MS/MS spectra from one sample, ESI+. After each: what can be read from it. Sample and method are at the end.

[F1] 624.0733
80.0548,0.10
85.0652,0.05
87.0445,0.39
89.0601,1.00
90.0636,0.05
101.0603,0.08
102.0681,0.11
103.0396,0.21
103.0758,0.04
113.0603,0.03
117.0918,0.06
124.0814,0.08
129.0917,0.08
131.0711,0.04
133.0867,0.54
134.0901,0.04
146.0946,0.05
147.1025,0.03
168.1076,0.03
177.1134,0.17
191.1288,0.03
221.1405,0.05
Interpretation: No annotation. RT 487 s.

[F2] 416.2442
81.0334,0.09 "C5H5O+"
81.0699,0.15 "C6H9+"
93.0699,0.15 "C7H9+"
95.0855,0.16 "C7H11+"
97.0285,0.09 "C5H5O2+"
98.0600,1.00 "C5H8NO+"
99.0441,0.22 "C5H7O2+"
105.0699,0.13 "C8H9+"
107.0855,0.16 "C8H11+"
110.0964,0.09 "C7H12N+"
113.0233,0.11 "C5H5O3+"
119.0856,0.13 "C9H11+"
133.1013,0.19
136.0758,0.13 "C8H10NO+"
145.1013,0.24 "C11H13+"
147.1170,0.11 "C11H15+"
150.0916,0.13 "C9H12NO+"
154.0864,0.53 "C8H12NO2+"
173.1328,0.11 "C13H17+"
208.1335,0.69 "C12H18NO2+"
398.2334,0.19 "C24H32NO4+ (loss of H2O)"
416.2438,0.79 "C24H34NO5+ (precursor)"
Interpretation: Ion formula probably C24H34NO5+. RT 490 s.

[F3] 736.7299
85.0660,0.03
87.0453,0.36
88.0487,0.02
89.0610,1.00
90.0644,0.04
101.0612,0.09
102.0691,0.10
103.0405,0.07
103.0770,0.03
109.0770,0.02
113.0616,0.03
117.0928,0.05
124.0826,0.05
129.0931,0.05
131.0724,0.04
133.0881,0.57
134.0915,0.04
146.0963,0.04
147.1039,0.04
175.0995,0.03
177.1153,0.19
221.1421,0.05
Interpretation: No confident match or formula. RT 500 s.

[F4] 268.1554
55.0542,0.29 "C4H7+"
67.0541,0.04
69.0698,0.24 "C5H9+"
70.0650,0.09 "C4H8N+"
71.0490,0.14 "C4H7O+"
81.0333,0.03
82.0650,0.07 "C5H8N+"
83.0854,0.05 "C6H11+"
93.0698,0.08 "C7H9+"
98.0600,0.35 "C5H8NO+"
99.0440,1.00 "C5H7O2+"
108.0808,0.04 "C7H10N+"
110.0964,0.72 "C7H12N+"
111.0804,0.18 "C7H11O+"
122.0965,0.07 "C8H12N+"
128.1070,0.55 "C7H14NO+"
150.0916,0.06 "C9H12NO+"
162.1282,0.04
180.1387,0.04
208.1340,0.07 "C12H18NO2+ (loss of C2H4O2)"
226.1447,0.05
268.1557,0.05 "C14H22NO4+ (precursor)"
Interpretation: Composition C14H22NO4+; not identified further. May be an in-source fragment. RT 503 s.

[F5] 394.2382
69.0698,0.08 "C5H9+"
82.0650,0.07 "C5H8N+"
98.0599,0.20 "C5H8NO+"
99.0439,0.05 "C5H7O2+"
109.0646,0.09 "C7H9O+"
110.0963,0.40 "C7H12N+"
126.0912,0.06 "C7H12NO+"
128.1068,0.16 "C7H14NO+"
145.1010,0.06 "C11H13+"
154.0861,0.08 "C8H12NO2+"
164.1070,0.05 "C10H14NO+"
173.0960,0.04 "C12H13O+"
180.1383,0.28 "C11H18NO+"
183.1168,0.07 "C14H15+"
185.0960,0.15 "C13H13O+"
187.1116,0.06 "C13H15O+"
190.1225,0.08 "C12H16NO+"
208.1331,1.00 "C12H18NO2+"
221.1327,0.06 "C17H17+"
225.1274,0.07 "C16H17O+"
296.2010,0.07 "C20H26NO+ (loss of C5H6O2)"
394.2376,0.30 "C25H32NO3+ (precursor)"
Interpretation: Ion formula probably C25H32NO3+. This ion alone may not settle the call. RT 482 s.

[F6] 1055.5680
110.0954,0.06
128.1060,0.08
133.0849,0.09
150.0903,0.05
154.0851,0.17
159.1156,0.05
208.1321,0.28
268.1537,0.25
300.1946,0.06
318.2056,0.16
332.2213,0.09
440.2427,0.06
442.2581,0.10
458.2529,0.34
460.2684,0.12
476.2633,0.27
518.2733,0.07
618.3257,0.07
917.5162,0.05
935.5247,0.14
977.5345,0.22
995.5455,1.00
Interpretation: Not annotated. RT 554 s.

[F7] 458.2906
69.0698,0.10 "C5H9+"
95.0854,0.12 "C7H11+"
98.0599,0.52 "C5H8NO+"
107.0854,0.13 "C8H11+"
109.0647,0.24 "C7H9O+"
110.0963,0.35 "C7H12N+"
119.0855,0.13 "C9H11+"
128.1069,0.54 "C7H14NO+"
133.1011,0.13
136.0757,0.11 "C8H10NO+"
145.1012,0.31 "C11H13+"
147.1167,0.10 "C11H15+"
154.0862,0.47 "C8H12NO2+"
157.1012,0.22 "C12H13+"
159.1169,0.22 "C12H15+"
171.1169,0.14 "C13H15+"
180.1384,0.21 "C11H18NO+"
185.1325,0.23 "C14H17+"
208.1331,0.10 "C12H18NO2+"
225.1639,0.11 "C17H21+"
283.2055,0.09 "C20H27O+"
398.2690,1.00 "C25H36NO3+ (loss of C2H4O2)"
Interpretation: Composition C27H40NO5+; not identified further. RT 525 s.

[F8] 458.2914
98.0601,0.76 "C5H8NO+"
99.0441,0.14 "C5H7O2+"
107.0856,0.12 "C8H11+"
109.0649,0.31 "C7H9O+"
110.0965,0.34 "C7H12N+"
119.0856,0.15 "C9H11+"
128.1071,0.46 "C7H14NO+"
131.0857,0.14 "C10H11+"
133.1013,0.12
145.1014,0.22 "C11H13+"
154.0865,0.44 "C8H12NO2+"
157.1014,0.24 "C12H13+"
159.1171,0.23 "C12H15+"
171.1172,0.19 "C13H15+"
180.1386,0.18 "C11H18NO+"
183.1172,0.13 "C14H15+"
185.1328,0.26 "C14H17+"
199.1484,0.11 "C15H19+"
208.1335,0.11 "C12H18NO2+"
225.1643,0.21 "C17H21+"
380.2593,0.18
398.2696,1.00 "C25H36NO3+ (loss of C2H4O2)"
Interpretation: Composition C27H40NO5+; not identified further. RT 540 s.

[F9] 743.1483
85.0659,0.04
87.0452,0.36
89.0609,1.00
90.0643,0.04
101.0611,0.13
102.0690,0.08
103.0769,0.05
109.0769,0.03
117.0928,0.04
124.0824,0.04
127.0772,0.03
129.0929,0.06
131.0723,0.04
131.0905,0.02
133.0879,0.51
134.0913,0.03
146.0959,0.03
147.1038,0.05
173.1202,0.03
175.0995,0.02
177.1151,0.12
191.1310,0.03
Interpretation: Not annotated. RT 534 s.

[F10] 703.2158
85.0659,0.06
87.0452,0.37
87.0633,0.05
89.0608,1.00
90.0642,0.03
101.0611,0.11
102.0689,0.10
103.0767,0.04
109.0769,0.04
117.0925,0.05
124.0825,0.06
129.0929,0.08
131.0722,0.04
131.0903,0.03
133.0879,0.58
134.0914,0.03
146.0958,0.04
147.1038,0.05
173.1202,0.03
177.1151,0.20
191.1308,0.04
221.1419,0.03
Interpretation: Unassigned. RT 521 s.

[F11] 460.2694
81.0334,0.09 "C5H5O+"
81.0698,0.08 "C6H9+"
83.0490,0.08 "C5H7O+"
93.0698,0.09 "C7H9+"
95.0490,0.07 "C6H7O+"
98.0600,0.59 "C5H8NO+"
105.0698,0.11 "C8H9+"
107.0855,0.09 "C8H11+"
110.0964,0.13 "C7H12N+"
119.0855,0.11 "C9H11+"
121.1011,0.07 "C9H13+"
128.1069,0.11 "C7H14NO+"
131.0855,0.08 "C10H11+"
136.0758,0.10 "C8H10NO+"
145.1012,0.15 "C11H13+"
154.0862,0.39 "C8H12NO2+"
157.1012,0.09 "C12H13+"
159.1169,0.14 "C12H15+"
180.1384,0.14 "C11H18NO+"
208.1334,0.26 "C12H18NO2+"
318.2067,0.08 "C19H28NO3+"
460.2693,1.00 "C26H38NO6+ (precursor)"
Interpretation: Composition C26H38NO6+; not identified further. RT 502 s.

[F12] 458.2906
98.0600,0.63 "C5H8NO+"
99.0440,0.12 "C5H7O2+"
107.0855,0.10 "C8H11+"
109.0648,0.28 "C7H9O+"
110.0964,0.28 "C7H12N+"
119.0855,0.12 "C9H11+"
128.1070,0.39 "C7H14NO+"
131.0855,0.12 "C10H11+"
133.1012,0.10
145.1012,0.19 "C11H13+"
154.0863,0.40 "C8H12NO2+"
157.1012,0.21 "C12H13+"
159.1169,0.21 "C12H15+"
171.1170,0.16 "C13H15+"
180.1385,0.15 "C11H18NO+"
183.1170,0.11 "C14H15+"
185.1326,0.22 "C14H17+"
199.1483,0.10 "C15H19+"
208.1333,0.10 "C12H18NO2+"
225.1641,0.18 "C17H21+"
380.2589,0.18 "C25H34NO2+ (loss of C2H6O3)"
398.2692,1.00 "C25H36NO3+ (loss of C2H4O2)"
Interpretation: Composition C27H40NO5+; not identified further. RT 544 s.

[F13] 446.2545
73.0284,0.07 "C3H5O2+"
81.0698,0.08 "C6H9+"
83.0490,0.07 "C5H7O+"
89.0597,0.08
93.0698,0.11 "C7H9+"
98.0600,0.85 "C5H8NO+"
99.0441,0.14 "C5H7O2+"
105.0698,0.10 "C8H9+"
107.0855,0.10 "C8H11+"
119.0854,0.08 "C9H11+"
131.0856,0.09 "C10H11+"
133.1011,0.09
143.0855,0.09 "C11H11+"
145.1012,0.12 "C11H13+"
150.0914,0.08 "C9H12NO+"
154.0862,0.19 "C8H12NO2+"
157.1012,0.07 "C12H13+"
166.1227,0.07 "C10H16NO+"
171.1167,0.08 "C13H15+"
194.1176,0.47 "C11H16NO2+"
208.1334,0.19 "C12H18NO2+"
446.2536,1.00 "C25H36NO6+ (precursor)"
Interpretation: Composition C25H36NO6+; not identified further. RT 483 s.

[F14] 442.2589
67.0542,0.22 "C5H7+"
81.0335,0.12 "C5H5O+"
95.0491,0.14 "C6H7O+"
98.0600,1.00 "C5H8NO+"
105.0699,0.10 "C8H9+"
110.0965,0.19 "C7H12N+"
131.0856,0.13 "C10H11+"
136.0757,0.13 "C8H10NO+"
141.0546,0.30 "C7H9O3+"
143.0857,0.12 "C11H11+"
145.1012,0.15 "C11H13+"
154.0863,0.60 "C8H12NO2+"
157.1012,0.14 "C12H13+"
159.1169,0.19 "C12H15+"
169.1011,0.13 "C13H13+"
180.1385,0.30 "C11H18NO+"
185.1327,0.11 "C14H17+"
194.1177,0.11 "C11H16NO2+"
199.1483,0.12 "C15H19+"
208.1332,0.11 "C12H18NO2+"
398.2694,0.13 "C25H36NO3+ (loss of CO2)"
442.2589,0.82 "C26H36NO5+ (precursor)"
Interpretation: Composition C26H36NO5+; not identified further. RT 502 s.

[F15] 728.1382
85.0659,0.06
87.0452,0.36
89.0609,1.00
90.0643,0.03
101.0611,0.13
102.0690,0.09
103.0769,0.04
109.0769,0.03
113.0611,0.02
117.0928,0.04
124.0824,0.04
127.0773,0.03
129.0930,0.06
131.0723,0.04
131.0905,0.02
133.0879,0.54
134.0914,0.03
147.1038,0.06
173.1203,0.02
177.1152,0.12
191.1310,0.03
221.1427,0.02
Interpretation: No annotation. RT 534 s.

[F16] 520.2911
83.0490,0.08 "C5H7O+"
93.0698,0.06 "C7H9+"
98.0599,0.45 "C5H8NO+"
99.0440,0.10 "C5H7O2+"
110.0963,0.08 "C7H12N+"
128.1069,0.08 "C7H14NO+"
145.1011,0.11 "C11H13+"
150.0913,0.07 "C9H12NO+"
154.0861,0.28 "C8H12NO2+"
157.1011,0.07 "C12H13+"
159.1168,0.12 "C12H15+"
180.1384,0.07 "C11H18NO+"
185.1325,0.07 "C14H17+"
203.1431,0.08 "C14H19O+"
208.1332,0.16 "C12H18NO2+"
268.1544,0.18 "C14H22NO4+"
300.1960,0.16 "C19H26NO2+"
318.2064,0.43 "C19H28NO3+"
360.2169,0.10 "C21H30NO4+"
442.2585,0.13 "C26H36NO5+ (loss of C2H6O3)"
460.2686,1.00 "C26H38NO6+ (loss of C2H4O2)"
520.2893,0.11 "C28H42NO8+ (precursor)"
Interpretation: Composition C28H42NO8+; not identified further. RT 515 s.

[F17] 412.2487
81.0698,0.18 "C6H9+"
93.0699,0.15 "C7H9+"
95.0491,0.17 "C6H7O+"
98.0600,1.00 "C5H8NO+"
105.0699,0.16 "C8H9+"
107.0855,0.14 "C8H11+"
110.0964,0.24 "C7H12N+"
119.0855,0.16 "C9H11+"
128.1070,0.17 "C7H14NO+"
131.0855,0.13 "C10H11+"
133.1013,0.16
143.0856,0.12 "C11H11+"
145.1013,0.27 "C11H13+"
154.0864,0.43 "C8H12NO2+"
157.1013,0.20 "C12H13+"
159.1170,0.23 "C12H15+"
171.1171,0.11 "C13H15+"
180.1386,0.13 "C11H18NO+"
183.1171,0.14 "C14H15+"
185.1329,0.12 "C14H17+"
197.1327,0.11 "C15H17+"
199.1484,0.18 "C15H19+"
Interpretation: Composition C25H34NO4+; not identified further. RT 504 s.

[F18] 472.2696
69.0698,0.10 "C5H9+"
73.0283,0.14 "C3H5O2+"
87.0439,0.13 "C4H7O2+"
89.0596,0.37
98.0599,0.78 "C5H8NO+"
99.0440,0.14 "C5H7O2+"
109.0647,0.47 "C7H9O+"
110.0963,0.32 "C7H12N+"
128.1069,0.43 "C7H14NO+"
133.0859,0.17
135.0804,0.15 "C9H11O+"
136.0757,0.20 "C8H10NO+"
137.0597,0.20 "C8H9O2+"
145.1012,0.11 "C11H13+"
154.0862,0.72 "C8H12NO2+"
157.1011,0.10 "C12H13+"
175.1120,0.10 "C12H15O+"
180.1384,0.19 "C11H18NO+"
203.1066,0.21 "C13H15O2+"
208.1331,0.13 "C12H18NO2+"
394.2380,0.11 "C25H32NO3+ (loss of C2H6O3)"
412.2483,1.00 "C25H34NO4+ (loss of C2H4O2)"
Interpretation: Composition C27H38NO6+; not identified further. RT 489 s.

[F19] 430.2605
83.0491,0.14 "C5H7O+"
93.0698,0.14 "C7H9+"
98.0600,1.00 "C5H8NO+"
105.0699,0.13 "C8H9+"
107.0854,0.13 "C8H11+"
110.0964,0.16 "C7H12N+"
111.0440,0.29 "C6H7O2+"
119.0855,0.14 "C9H11+"
131.0855,0.12 "C10H11+"
133.1011,0.14
145.1012,0.16 "C11H13+"
147.1170,0.11 "C11H15+"
154.0862,0.32 "C8H12NO2+"
157.1013,0.17 "C12H13+"
159.1169,0.17 "C12H15+"
171.1171,0.12 "C13H15+"
173.1327,0.10 "C13H17+"
180.1384,0.25 "C11H18NO+"
208.1334,0.11 "C12H18NO2+"
320.2223,0.17 "C19H30NO3+"
412.2482,0.13 "C25H34NO4+ (loss of H2O)"
430.2588,0.67 "C25H36NO5+ (precursor)"
Interpretation: Composition C25H36NO5+; not identified further. RT 503 s.

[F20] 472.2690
98.0600,0.50 "C5H8NO+"
99.0440,0.23 "C5H7O2+"
107.0855,0.10 "C8H11+"
109.0648,1.00 "C7H9O+"
110.0964,0.29 "C7H12N+"
126.0913,0.15 "C7H12NO+"
128.1070,0.23 "C7H14NO+"
135.0805,0.97 "C9H11O+"
154.0863,0.33 "C8H12NO2+"
161.0963,0.11 "C11H13O+"
173.0963,0.17 "C12H13O+"
175.1120,0.19 "C12H15O+"
180.1385,0.12 "C11H18NO+"
189.0912,0.22 "C12H13O2+"
203.1069,0.25 "C13H15O2+"
208.1334,0.24 "C12H18NO2+"
219.1384,0.14 "C14H19O2+"
250.1441,0.18 "C14H20NO3+"
268.1547,0.10 "C14H22NO4+"
297.1855,0.09 "C20H25O2+"
412.2489,0.52 "C25H34NO4+ (loss of C2H4O2)"
454.2591,0.12 "C27H36NO5+ (loss of H2O)"
Interpretation: Composition C27H38NO6+; not identified further. RT 506 s.

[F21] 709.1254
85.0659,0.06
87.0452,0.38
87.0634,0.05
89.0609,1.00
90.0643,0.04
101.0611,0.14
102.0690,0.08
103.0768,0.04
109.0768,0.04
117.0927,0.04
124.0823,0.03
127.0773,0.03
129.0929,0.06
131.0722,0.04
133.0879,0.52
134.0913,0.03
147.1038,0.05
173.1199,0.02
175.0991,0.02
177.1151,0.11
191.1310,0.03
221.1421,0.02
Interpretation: No confident match or formula. RT 526 s.

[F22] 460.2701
73.0280,0.06 "C3H5O2+"
81.0694,0.05 "C6H9+"
89.0593,0.06
93.0693,0.04 "C7H9+"
95.0487,0.06 "C6H7O+"
98.0596,0.43 "C5H8NO+"
99.0435,0.04 "C5H7O2+"
105.0693,0.05 "C8H9+"
107.0851,0.05 "C8H11+"
110.0961,0.04 "C7H12N+"
121.1006,0.04 "C9H13+"
128.1062,0.04 "C7H14NO+"
141.0541,0.04 "C7H9O3+"
145.1006,0.07 "C11H13+"
150.0909,0.07 "C9H12NO+"
154.0857,0.19 "C8H12NO2+"
157.1011,0.04 "C12H13+"
159.1162,0.08 "C12H15+"
180.1379,0.05 "C11H18NO+"
208.1329,0.25 "C12H18NO2+"
442.2586,0.06 "C26H36NO5+ (loss of H2O)"
460.2689,1.00 "C26H38NO6+ (precursor)"
Interpretation: Composition C26H38NO6+; not identified further. RT 515 s.

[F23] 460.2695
67.0539,0.07 "C5H7+"
79.0539,0.08 "C6H7+"
81.0695,0.08 "C6H9+"
93.0694,0.11 "C7H9+"
95.0487,0.08 "C6H7O+"
98.0596,0.66 "C5H8NO+"
105.0695,0.12 "C8H9+"
107.0851,0.11 "C8H11+"
110.0959,0.14 "C7H12N+"
119.0850,0.11 "C9H11+"
128.1066,0.13 "C7H14NO+"
131.0851,0.09 "C10H11+"
136.0753,0.09 "C8H10NO+"
145.1008,0.12 "C11H13+"
150.0909,0.09 "C9H12NO+"
154.0858,0.37 "C8H12NO2+"
157.1007,0.12 "C12H13+"
159.1162,0.14 "C12H15+"
180.1379,0.16 "C11H18NO+"
199.1475,0.07 "C15H19+"
208.1328,0.23 "C12H18NO2+"
460.2687,1.00 "C26H38NO6+ (precursor)"
Interpretation: Composition C26H38NO6+; not identified further. RT 535 s.

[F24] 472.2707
89.0597,0.15
98.0601,0.52 "C5H8NO+"
99.0441,0.29 "C5H7O2+"
109.0648,1.00 "C7H9O+"
110.0965,0.22 "C7H12N+"
126.0914,0.32 "C7H12NO+"
128.1071,0.20 "C7H14NO+"
135.0806,0.61 "C9H11O+"
150.0915,0.11 "C9H12NO+"
154.0864,0.31 "C8H12NO2+"
173.0963,0.39 "C12H13O+"
175.1121,0.18 "C12H15O+"
187.1121,0.11 "C13H15O+"
189.0913,0.14 "C12H13O2+"
203.1070,0.19 "C13H15O2+"
208.1335,0.19 "C12H18NO2+"
219.1386,0.12 "C14H19O2+"
224.1283,0.13 "C12H18NO3+"
250.1441,0.11 "C14H20NO3+"
297.1855,0.12 "C20H25O2+"
412.2489,0.32 "C25H34NO4+ (loss of C2H4O2)"
454.2592,0.12 "C27H36NO5+ (loss of H2O)"
Interpretation: Composition C27H38NO6+; not identified further. RT 481 s.

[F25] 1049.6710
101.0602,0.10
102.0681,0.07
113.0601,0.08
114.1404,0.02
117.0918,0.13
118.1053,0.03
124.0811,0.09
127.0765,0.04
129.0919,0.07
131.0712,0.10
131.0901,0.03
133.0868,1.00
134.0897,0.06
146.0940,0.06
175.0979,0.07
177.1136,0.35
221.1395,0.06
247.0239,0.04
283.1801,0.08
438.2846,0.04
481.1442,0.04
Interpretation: No confident match or formula. RT 501 s.

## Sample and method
Organism: Burkholderia
Acquired on: Orbitrap ID-X
Study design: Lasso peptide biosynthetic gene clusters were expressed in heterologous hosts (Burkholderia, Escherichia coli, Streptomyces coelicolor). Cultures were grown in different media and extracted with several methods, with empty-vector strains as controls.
Sample: method: Orbitrap ID-X LC-MS/MS; medium: M9; extract: XAD resin
Title: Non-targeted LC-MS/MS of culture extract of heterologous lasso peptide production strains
